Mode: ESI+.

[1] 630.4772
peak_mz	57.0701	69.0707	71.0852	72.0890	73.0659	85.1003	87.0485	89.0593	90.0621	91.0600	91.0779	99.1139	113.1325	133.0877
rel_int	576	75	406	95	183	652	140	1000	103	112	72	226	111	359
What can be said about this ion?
Ion formula C31H68NO11+; adduct and structure open. (p = 1.00). RT 148 s.
Annotated peaks: 113.1325 C8H17+; 89.0593 C4H9O2+; 85.1003 C6H13+; 73.0659 C4H9O+; 71.0852 C5H11+; 69.0707 C5H9+; 57.0701 C4H9+

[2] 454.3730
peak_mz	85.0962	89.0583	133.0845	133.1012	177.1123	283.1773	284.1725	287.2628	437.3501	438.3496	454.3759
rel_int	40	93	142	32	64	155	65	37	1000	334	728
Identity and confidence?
Ion C23H52NO7+, likely [M+NH4]+ of C23H48O7; structure open. (p = 0.98). RT 150 s.
Annotated peaks: 454.3759 C23H52NO7+ precursor; 437.3501 C23H49O7+ (NH3 lost); 177.1123 C8H17O4+; 133.0845 C6H13O3+; 89.0583 C4H9O2+
Structure candidates for C23H48O7 [M+NH4]+, most likely first: CCCCCCCCCCCOCCOCCOCCOCCOCCOCCO (0.50); other (0.50)

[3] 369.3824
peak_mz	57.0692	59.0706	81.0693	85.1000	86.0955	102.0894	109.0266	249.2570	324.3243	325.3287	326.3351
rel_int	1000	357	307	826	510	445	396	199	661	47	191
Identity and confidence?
Ion C23H49N2O+, likely [M+H]+ of C23H48N2O; structure open. (p = 0.97). RT 185 s.
Annotated peaks: 324.3243 C21H42NO+ (C2H7N lost); 102.0894 C5H12NO+; 86.0955 C5H12N+; 85.1000 C6H13+; 81.0693 C6H9+; 57.0692 C4H9+
Structure candidates for C23H48N2O [M+H]+, most likely first: Stearamidopropyl dimethylamine, CCCCCCCCCCCCCCCCCC(=O)NCCCN(C)C (0.49); N-[3-(dimethylamino)propyl]-16-methylheptadecanamide, CC(C)CCCCCCCCCCCCCCC(=O)NCCCN(C)C (0.27); other (0.24)

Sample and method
Organism or sample type: Antarctic bacteria
MS platform: Agilent QTOF
Project: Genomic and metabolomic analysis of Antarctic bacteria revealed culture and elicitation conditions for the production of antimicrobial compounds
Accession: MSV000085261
